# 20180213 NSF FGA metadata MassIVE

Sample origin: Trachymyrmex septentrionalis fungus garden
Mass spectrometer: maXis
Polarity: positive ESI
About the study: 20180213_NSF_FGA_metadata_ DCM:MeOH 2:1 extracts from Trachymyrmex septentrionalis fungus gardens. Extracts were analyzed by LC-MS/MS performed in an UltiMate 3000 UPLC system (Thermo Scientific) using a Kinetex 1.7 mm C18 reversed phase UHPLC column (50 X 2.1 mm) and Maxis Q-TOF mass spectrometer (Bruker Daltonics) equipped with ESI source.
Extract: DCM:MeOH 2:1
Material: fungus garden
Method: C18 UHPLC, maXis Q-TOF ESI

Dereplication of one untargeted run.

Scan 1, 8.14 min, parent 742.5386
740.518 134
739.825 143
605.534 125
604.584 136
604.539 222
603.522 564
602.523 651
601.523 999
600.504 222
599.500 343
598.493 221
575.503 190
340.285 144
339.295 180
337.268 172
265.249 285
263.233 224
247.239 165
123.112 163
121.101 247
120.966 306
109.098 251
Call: Level 3: PE 36:3 | C41H76NO8P | [M+H]+.
Annotated peaks: 121.101 C9H13+; 340.285 C20H38NO3+; 575.503 C37H67O4+; 598.493 C35H69NO4P+; 599.500 C39H67O4+; 602.523 C35H73NO4P+

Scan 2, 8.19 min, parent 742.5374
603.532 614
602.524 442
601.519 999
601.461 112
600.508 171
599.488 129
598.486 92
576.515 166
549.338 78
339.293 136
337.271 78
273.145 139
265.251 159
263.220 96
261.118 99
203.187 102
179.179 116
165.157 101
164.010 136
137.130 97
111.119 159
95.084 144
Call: phosphatidylethanolamine; PE 36:3; C41H76NO8P; [M+H]+. Sum composition; the individual chains are not resolved.
Annotated peaks: 95.084 C7H11+; 164.010 C4H7NO4P+; 179.179 C13H23+; 263.220 C14H31O4+; 265.251 C18H33O+; 273.145 C10H26O6P+; 337.271 C21H37O3+; 600.508 C35H71NO4P+; 601.519 C39H69O4+; 603.532 C39H71O4+

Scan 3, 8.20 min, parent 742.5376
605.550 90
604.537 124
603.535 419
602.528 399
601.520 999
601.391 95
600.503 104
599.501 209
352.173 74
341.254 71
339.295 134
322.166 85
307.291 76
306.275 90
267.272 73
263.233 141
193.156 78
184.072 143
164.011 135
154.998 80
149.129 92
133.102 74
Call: Composition C41H77NO8P+; not identified further.
Annotated peaks: 164.011 C4H7NO4P+; 184.072 C5H15NO4P+; 322.166 C17H24NO5+; 599.501 C39H67O4+; 601.520 C39H69O4+; 602.528 C35H73NO4P+; 603.535 C39H71O4+; 605.550 C39H73O4+

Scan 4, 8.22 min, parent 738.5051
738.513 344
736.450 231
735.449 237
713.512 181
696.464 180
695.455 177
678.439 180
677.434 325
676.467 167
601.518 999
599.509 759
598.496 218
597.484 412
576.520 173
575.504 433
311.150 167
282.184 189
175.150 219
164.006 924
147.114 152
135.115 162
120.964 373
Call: Level 3: PE 36:5 | C41H72NO8P | [M+H]+.
Annotated peaks: 135.115 C10H15+; 575.504 C37H67O4+; 598.496 C35H69NO4P+; 601.518 C39H69O4+; 676.467 C39H67NO6P+; 696.464 C38H67NO8P+; 738.513 C41H73NO8P+ precursor

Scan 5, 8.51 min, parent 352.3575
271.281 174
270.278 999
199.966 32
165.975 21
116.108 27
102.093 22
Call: C23H46NO+; most likely C23H45NO as [M+H]+. No structure assigned.
Possible structures for C23H45NO [M+H]+ (probability): N-cyclohexylheptadecanamide, CCCCCCCCCCCCCCCCC(=O)NC1CCCCC1: 25%; CCCCCCCCCCCCCCCC(=O)N(C)C1CCCCC1 (in silico): 4%; other: 71%
Annotated peaks: 270.278 C17H36NO+

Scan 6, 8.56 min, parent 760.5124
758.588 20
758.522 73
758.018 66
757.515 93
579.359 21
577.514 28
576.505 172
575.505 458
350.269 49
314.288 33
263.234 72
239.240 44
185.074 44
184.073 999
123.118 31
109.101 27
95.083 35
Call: phosphatidylserine; PS 34:2; C40H74NO10P; [M+H]+.
Annotated peaks: 350.269 C21H36NO3+; 575.505 C37H67O4+; 576.505 C33H71NO4P+

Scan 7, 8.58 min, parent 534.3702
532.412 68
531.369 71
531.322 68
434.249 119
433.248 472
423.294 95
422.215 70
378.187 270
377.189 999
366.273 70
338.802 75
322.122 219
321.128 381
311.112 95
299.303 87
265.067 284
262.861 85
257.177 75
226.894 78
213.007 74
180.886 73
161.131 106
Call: Unknown.

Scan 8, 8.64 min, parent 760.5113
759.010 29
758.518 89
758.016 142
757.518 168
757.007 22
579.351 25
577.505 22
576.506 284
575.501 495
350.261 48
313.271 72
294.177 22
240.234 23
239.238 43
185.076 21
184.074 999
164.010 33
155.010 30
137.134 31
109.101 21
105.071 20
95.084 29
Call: Level 3: PS 34:2 | C40H74NO10P | [M+H]+.
Annotated peaks: 239.238 C16H31O+; 313.271 C19H37O3+; 575.501 C37H67O4+; 576.506 C33H71NO4P+

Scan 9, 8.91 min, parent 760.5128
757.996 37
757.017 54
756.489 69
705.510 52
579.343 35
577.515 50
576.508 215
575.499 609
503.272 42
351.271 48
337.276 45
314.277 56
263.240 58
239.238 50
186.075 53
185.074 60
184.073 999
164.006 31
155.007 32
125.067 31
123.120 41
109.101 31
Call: PS 34:2, C40H74NO10P, [M+H]+; phosphatidylserine by its class-specific fragments.
Annotated peaks: 186.075 C8H12NO4+; 239.238 C16H31O+; 351.271 C18H39O6+; 575.499 C37H67O4+; 576.508 C33H71NO4P+; 577.515 C37H69O4+; 705.510 C38H74O9P+

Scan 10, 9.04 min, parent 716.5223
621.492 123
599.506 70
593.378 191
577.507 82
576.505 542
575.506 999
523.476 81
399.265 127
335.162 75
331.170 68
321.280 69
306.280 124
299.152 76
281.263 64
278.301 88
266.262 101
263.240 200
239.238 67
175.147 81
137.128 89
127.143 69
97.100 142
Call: Fragments are those of a phosphatidylethanolamine. Mass fits PE 34:2, C39H74NO8P, as [M+H]+. Only the total of carbons and double bonds is known.
Annotated peaks: 97.100 C7H13+; 175.147 C13H19+; 239.238 C16H31O+; 306.280 C20H36NO+; 321.280 C21H37O2+; 331.170 C23H23O2+; 399.265 C22H40O4P+; 575.506 C37H67O4+; 576.505 C33H71NO4P+

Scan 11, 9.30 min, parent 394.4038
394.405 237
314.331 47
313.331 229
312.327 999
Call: C26H52NO+; most likely C26H51NO as [M+H]+. No structure assigned.
Possible structures for C26H51NO [M+H]+ (probability): CCCCCCCCCCCCCCCCCCCC(=O)NC1CCCCC1 (in silico): 17%; other: 83%
Annotated peaks: 312.327 C20H42NO+; 394.405 C26H52NO+ precursor

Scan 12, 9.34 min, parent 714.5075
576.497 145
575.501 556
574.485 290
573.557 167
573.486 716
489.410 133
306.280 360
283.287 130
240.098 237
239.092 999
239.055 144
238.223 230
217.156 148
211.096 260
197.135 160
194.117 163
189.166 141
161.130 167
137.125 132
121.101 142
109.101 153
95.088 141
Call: PE 34:3, C39H72NO8P, [M+H]+; phosphatidylethanolamine by its class-specific fragments. Sum composition; the individual chains are not resolved.
Annotated peaks: 109.101 C8H13+; 121.101 C9H13+; 194.117 C11H16NO2+; 211.096 C11H15O4+; 239.092 C12H15O5+; 306.280 C20H36NO+; 573.486 C37H65O4+; 574.485 C36H64NO4+; 575.501 C37H67O4+; 576.497 C36H66NO4+

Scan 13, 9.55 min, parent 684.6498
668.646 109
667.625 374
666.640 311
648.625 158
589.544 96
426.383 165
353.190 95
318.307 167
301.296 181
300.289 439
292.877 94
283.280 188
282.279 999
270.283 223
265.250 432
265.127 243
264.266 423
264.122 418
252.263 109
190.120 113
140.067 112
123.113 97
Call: Composition C42H86NO5+; not identified further.
Annotated peaks: 264.266 C18H34N+; 265.250 C18H33O+; 282.279 C18H36NO+; 300.289 C18H38NO2+; 648.625 C42H82NO3+; 666.640 C42H84NO4+; 667.625 C42H83O5+

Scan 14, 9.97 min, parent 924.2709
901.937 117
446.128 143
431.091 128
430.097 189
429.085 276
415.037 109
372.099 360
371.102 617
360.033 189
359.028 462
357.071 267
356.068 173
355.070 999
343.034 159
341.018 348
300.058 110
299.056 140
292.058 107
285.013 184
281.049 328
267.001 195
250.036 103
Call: No confident match or formula.

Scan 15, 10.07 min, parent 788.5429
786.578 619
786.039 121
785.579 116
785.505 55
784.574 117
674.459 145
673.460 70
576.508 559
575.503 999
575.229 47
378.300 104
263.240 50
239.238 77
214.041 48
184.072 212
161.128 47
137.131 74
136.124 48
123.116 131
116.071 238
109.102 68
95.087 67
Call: C42H79NO10P+; most likely C42H78NO10P as [M+H]+. No structure assigned.
Possible structures for C42H78NO10P [M+H]+ (probability): CCCCCC=CCC=CCCCCCCCC(=O)OC(COC(=O)CCCCCCCCCCCCCCC)COP(=O)(O)OCCNC(C)C(=O)O: 21%; other: 79%
Annotated peaks: 109.102 C8H13+; 116.071 C5H10NO2+; 123.116 C9H15+; 184.072 C5H15NO4P+; 239.238 C16H31O+; 378.300 C23H40NO3+; 575.503 C37H67O4+; 576.508 C33H71NO4P+

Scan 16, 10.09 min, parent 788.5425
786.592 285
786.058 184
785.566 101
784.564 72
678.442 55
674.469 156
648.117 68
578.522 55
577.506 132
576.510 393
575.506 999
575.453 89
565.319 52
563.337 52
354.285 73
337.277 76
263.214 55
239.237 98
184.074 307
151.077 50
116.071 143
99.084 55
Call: C42H79NO10P+; most likely C42H78NO10P as [M+H]+. No structure assigned. Class: Glycerophospholipids.
Possible structures for C42H78NO10P [M+H]+ (probability): CCCCCC=CCC=CCCCCCCCC(=O)OC(COC(=O)CCCCCCCCCCCCCCC)COP(=O)(O)OCCNC(C)C(=O)O: 21%; other: 79%
Annotated peaks: 116.071 C5H10NO2+; 184.074 C5H15NO4P+; 239.237 C16H31O+; 563.337 C28H52O9P+; 578.522 C33H73NO4P+; 674.469 C36H69NO8P+

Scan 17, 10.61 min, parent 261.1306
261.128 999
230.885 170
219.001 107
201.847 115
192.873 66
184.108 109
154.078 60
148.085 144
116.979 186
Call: Unknown.

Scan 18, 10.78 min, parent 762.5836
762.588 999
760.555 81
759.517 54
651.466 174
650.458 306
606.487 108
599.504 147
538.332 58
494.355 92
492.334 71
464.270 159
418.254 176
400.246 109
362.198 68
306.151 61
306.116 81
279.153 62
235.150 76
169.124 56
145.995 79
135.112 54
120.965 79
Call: No annotation.

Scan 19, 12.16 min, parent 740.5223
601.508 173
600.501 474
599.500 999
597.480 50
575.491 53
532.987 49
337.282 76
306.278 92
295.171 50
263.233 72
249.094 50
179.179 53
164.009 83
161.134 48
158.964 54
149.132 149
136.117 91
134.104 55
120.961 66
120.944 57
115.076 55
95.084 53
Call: PE 36:4, C41H74NO8P, [M+H]+; phosphatidylethanolamine by its class-specific fragments.
Annotated peaks: 115.076 C6H11O2+; 149.132 C11H17+; 179.179 C13H23+; 306.278 C20H36NO+; 599.500 C39H67O4+

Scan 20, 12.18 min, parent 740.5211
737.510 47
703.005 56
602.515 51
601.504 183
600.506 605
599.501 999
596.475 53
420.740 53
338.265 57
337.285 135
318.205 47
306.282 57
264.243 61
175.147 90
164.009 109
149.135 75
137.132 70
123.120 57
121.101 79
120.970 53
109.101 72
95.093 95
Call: phosphatidylethanolamine; PE 36:4; C41H74NO8P; [M+H]+.
Annotated peaks: 109.101 C8H13+; 121.101 C9H13+; 137.132 C10H17+; 175.147 C13H19+; 318.205 C19H28NO3+; 337.285 C18H42O3P+; 599.501 C39H67O4+; 600.506 C35H71NO4P+; 602.515 C38H68NO4+

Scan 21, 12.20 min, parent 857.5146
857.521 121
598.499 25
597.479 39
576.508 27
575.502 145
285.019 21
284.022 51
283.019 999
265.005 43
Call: C43H79NaO13P+; most likely C43H79O13P as [M+Na]+. No structure assigned. Class: Glycerophospholipids.
